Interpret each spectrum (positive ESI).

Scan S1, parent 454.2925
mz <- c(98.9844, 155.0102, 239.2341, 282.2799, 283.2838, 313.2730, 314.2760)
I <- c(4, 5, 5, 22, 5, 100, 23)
label <- c("H4O4P+", "C3H8O5P+", NA, "C18H36NO+", NA, "C19H37O3+", NA)
Annotation?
[M+H]+ of LPE 16:0, C21H44NO7P (rule-based lipid annotation). Retention time: 386 s.

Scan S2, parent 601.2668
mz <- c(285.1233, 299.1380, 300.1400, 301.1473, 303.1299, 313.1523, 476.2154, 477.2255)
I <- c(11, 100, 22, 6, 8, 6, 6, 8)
label <- c("C16H17N2O3+", "C17H19N2O3+", NA, "C12H21N4O5+", "C11H19N4O6+", "C18H21N2O3+", "C27H30N3O5+", NA)
What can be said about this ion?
C33H37N4O7+; most likely C33H36N4O7 as [M+H]+. No structure assigned. Class: Tetrapyrroles and derivatives. Estimated probability 0.90. Retention time: 307 s.

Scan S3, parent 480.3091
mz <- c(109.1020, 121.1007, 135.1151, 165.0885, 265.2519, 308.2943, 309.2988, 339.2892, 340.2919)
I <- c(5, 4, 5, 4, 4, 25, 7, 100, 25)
label <- c(NA, "C9H13+", NA, NA, "C18H33O+", "C20H38NO+", NA, "C21H39O3+", NA)
Annotation?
Fragments are those of a lysophosphatidylethanolamine. Mass fits LPE 18:1, C23H46NO7P, as [M+H]+. Double-bond position and branching are not determined. Retention time: 396 s.

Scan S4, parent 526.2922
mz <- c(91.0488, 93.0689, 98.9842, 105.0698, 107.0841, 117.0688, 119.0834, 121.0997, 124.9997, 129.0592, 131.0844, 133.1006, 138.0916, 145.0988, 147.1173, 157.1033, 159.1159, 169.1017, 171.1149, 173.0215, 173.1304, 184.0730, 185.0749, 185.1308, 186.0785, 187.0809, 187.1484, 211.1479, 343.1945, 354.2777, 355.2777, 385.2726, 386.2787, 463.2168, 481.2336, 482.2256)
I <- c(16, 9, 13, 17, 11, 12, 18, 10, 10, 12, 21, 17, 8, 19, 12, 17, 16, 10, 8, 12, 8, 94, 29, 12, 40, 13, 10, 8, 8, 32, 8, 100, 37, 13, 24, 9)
label <- c(NA, "C7H9+", "H4O4P+", "C8H9+", "C8H11+", "C9H9+", NA, "C9H13+", "C2H6O4P+", NA, "C10H11+", "C10H13+", "C8H12NO+", NA, "C11H15+", NA, "C12H15+", "C13H13+", NA, NA, NA, "C5H15NO4P+", NA, "C14H17+", NA, NA, "C14H19+", "C16H19+", NA, NA, NA, "C25H37O3+", NA, NA, "C25H38O7P+", "C24H37NO7P+")
Which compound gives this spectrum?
Ion formula C27H45NO7P+; adduct and structure open. Class: Glycerophospholipids. Estimated probability 0.99. Retention time: 374 s.

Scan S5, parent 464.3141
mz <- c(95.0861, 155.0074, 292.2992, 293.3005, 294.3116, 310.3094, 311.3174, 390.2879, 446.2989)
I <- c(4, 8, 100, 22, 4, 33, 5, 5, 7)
label <- c("C7H11+", NA, "C20H38N+", NA, NA, "C20H40NO+", NA, NA, "C23H45NO5P+")
What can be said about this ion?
C23H47NO6P+; most likely C23H46NO6P as [M+H]+. No structure assigned. Class: Glycerophospholipids. Estimated probability 0.98. Retention time: 406 s.
Candidates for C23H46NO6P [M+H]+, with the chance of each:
CCCCCC=CCC=CCCCCCCCCNCCOP(=O)(O)OCC(O)CO (in silico), p=0.14
something else, p=0.86

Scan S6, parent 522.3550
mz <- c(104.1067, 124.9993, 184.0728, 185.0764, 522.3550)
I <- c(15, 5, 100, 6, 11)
label <- c("C5H14NO+", "C2H6O4P+", "C5H15NO4P+", NA, "precursor")
Which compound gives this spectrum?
[M+H]+ of LPC 18:1, C26H52NO7P (rule-based lipid annotation). The chain is known only by its carbons and double bonds. Retention time: 402 s.

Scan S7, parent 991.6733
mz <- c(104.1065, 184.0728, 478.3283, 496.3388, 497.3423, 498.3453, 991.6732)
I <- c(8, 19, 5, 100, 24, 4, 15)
label <- c("C5H14NO+", "C5H15NO4P+", NA, NA, NA, NA, "precursor")
Annotation?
Ion formula C48H101N2O14P2+; adduct and structure open. Estimated probability 0.98. Retention time: 393 s.

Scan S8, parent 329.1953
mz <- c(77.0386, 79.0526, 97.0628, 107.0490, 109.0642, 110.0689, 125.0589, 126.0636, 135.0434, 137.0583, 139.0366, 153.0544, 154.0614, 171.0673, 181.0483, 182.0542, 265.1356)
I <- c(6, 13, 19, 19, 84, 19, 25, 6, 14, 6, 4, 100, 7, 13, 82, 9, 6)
label <- c("C6H5+", NA, NA, "C7H7O+", "C7H9O+", NA, "C7H9O2+", NA, "C8H7O2+", "C8H9O2+", NA, "C8H9O3+", NA, NA, "C9H9O4+", NA, NA)
Which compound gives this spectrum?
C17H29O6+; most likely C17H28O6 as [M+H]+. No structure assigned. Class: Carboxylic acids and derivatives. Estimated probability 0.97. Retention time: 361 s.
Candidates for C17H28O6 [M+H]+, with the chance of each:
3,5-bis(butoxycarbonyl)cyclohexane-1-carboxylic acid, CCCCOC(=O)C1CC(C(=O)O)CC(C(=O)OCCCC)C1, p=0.08
CC(C)COC(=O)C1CCCC(C(=O)O)C1C(=O)OCC(C)C, p=0.06
2,3-bis(butoxycarbonyl)cyclohexane-1-carboxylic acid, CCCCOC(=O)C1CCCC(C(=O)O)C1C(=O)OCCCC, p=0.06
2,6-bis(butoxycarbonyl)cyclohexane-1-carboxylic acid, CCCCOC(=O)C1CCCC(C(=O)OCCCC)C1C(=O)O, p=0.05
3,4-bis(butoxycarbonyl)cyclohexane-1-carboxylic acid, CCCCOC(=O)C1CCC(C(=O)O)CC1C(=O)OCCCC, p=0.05
something else, p=0.70

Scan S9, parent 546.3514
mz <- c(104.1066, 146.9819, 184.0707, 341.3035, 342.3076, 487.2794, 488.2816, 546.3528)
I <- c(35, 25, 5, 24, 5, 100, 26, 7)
label <- c("C5H14NO+", "C2H5NaO4P+", NA, "C21H41O3+", NA, "C23H45NaO7P+", NA, "precursor")
Which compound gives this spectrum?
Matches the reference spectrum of LPC 18:0: C26H54NO7P, ion [M+Na]+. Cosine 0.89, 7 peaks. Retention time: 435 s.

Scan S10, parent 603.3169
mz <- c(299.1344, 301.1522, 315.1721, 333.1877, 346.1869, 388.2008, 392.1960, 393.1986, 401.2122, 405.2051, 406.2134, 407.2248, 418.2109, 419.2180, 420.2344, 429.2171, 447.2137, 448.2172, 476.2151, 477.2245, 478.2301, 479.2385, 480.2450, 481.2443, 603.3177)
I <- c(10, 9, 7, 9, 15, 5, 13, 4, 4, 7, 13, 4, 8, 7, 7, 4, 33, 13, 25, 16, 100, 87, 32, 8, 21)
label <- c("C12H19N4O5+", "C17H21N2O3+", "C23H23O+", NA, "C19H26N2O4+•", "C24H26N3O2+", "C23H26N3O3+", NA, "C27H29O3+", "C26H29O4+", NA, "C20H31N4O5+", "C25H28N3O3+", NA, "C23H34NO6+", NA, "C28H31O5+", NA, "C27H30N3O5+", "C29H33O6+", "C27H32N3O5+", "C29H35O6+", "C27H34N3O5+", NA, "precursor")
What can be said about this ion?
C34H43N4O6+; most likely C34H42N4O6 as [M+H]+. No structure assigned. Class: Tetrapyrroles and derivatives. Estimated probability 0.95. Retention time: 299 s.

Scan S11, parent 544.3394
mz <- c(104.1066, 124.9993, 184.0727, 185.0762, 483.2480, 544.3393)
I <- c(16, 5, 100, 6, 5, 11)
label <- c("C5H14NO+", "C2H6O4P+", "C5H15NO4P+", NA, NA, "precursor")
Identity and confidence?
LPC 20:4, C28H50NO7P, [M+H]+; lysophosphatidylcholine by its class-specific fragments. Double-bond position and branching are not determined. Retention time: 380 s.

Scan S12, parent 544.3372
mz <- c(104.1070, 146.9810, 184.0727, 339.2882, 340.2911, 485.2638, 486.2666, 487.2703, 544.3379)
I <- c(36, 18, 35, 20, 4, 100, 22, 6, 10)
label <- c("C5H14NO+", "C2H5NaO4P+", NA, "C21H39O3+", NA, "C23H43NaO7P+", NA, NA, "precursor")
What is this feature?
C26H52NNaO7P+; most likely C26H52NO7P as [M+Na]+. No structure assigned. Class: Glycerophospholipids. Estimated probability 1.00. Retention time: 403 s.

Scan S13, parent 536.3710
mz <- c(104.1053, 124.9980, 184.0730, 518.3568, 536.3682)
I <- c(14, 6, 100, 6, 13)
label <- c(NA, NA, "C5H15NO4P+", "C27H53NO6P+", "precursor")
Which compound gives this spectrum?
[M+H]+ of LPC 19:1, C27H54NO7P (rule-based lipid annotation). Retention time: 423 s.

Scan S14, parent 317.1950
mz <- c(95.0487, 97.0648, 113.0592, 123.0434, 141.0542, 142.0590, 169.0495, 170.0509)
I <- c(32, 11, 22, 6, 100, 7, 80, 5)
label <- c("C6H7O+", "C6H9O+", "C6H9O2+", "C7H7O2+", "C7H9O3+", NA, "C8H9O4+", NA)
Best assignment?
C16H29O6+; most likely C16H28O6 as [M+H]+. No structure assigned. Estimated probability 0.98. Retention time: 348 s.

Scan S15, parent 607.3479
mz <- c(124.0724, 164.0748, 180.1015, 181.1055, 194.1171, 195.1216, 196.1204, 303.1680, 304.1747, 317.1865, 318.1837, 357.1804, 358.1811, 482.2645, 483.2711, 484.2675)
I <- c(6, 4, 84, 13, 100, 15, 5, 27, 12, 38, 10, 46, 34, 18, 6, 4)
label <- c(NA, NA, "C10H14NO2+", NA, "C11H16NO2+", NA, NA, "C17H23N2O3+", "C14H26NO6+", "C18H25N2O3+", "C22H24NO+", "C20H25N2O4+", "C24H24NO2+", NA, "C29H39O6+", NA)
Identity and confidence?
C34H47N4O6+; most likely C34H46N4O6 as [M+H]+. No structure assigned. Estimated probability 0.96. Retention time: 336 s.

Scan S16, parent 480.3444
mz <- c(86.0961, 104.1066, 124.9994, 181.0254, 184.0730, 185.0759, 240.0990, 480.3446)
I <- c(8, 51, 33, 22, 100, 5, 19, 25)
label <- c("C5H12N+", "C5H14NO+", "C2H6O4P+", "C5H10O5P+", "C5H15NO4P+", NA, "C8H19NO5P+", "precursor")
Identity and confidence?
Ion formula C24H51NO6P+; adduct and structure open. Estimated probability 1.00. Retention time: 407 s.

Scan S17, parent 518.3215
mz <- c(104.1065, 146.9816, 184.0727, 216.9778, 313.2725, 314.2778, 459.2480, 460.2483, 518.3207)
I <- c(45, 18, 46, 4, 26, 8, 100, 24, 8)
label <- c("C5H14NO+", "C2H5NaO4P+", NA, NA, "C19H37O3+", NA, "C21H41NaO7P+", NA, "precursor")
What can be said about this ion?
[M+Na]+ of C24H50NO7P. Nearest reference: LPC 16:0; the fit is partial. The spectrum gives chain length, not branching or attachment site. Belongs to lysophosphatidylcholine. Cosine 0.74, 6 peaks. Retention time: 393 s.

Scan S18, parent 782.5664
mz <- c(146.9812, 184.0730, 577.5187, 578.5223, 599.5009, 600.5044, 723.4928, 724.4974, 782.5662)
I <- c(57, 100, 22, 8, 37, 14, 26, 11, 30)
label <- c("C2H5NaO4P+", NA, NA, NA, NA, NA, "C39H73NaO8P+", NA, "precursor")
What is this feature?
Ion formula C42H82NNaO8P+; adduct and structure open. Class: Glycerophospholipids. Estimated probability 0.97. Retention time: 474 s.

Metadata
Species: Homo sapiens
Instrument: maXis
Material: plasma
Project: S aureus infection biomarkers
Keywords: GNPS, Metabolomics, plasma, human
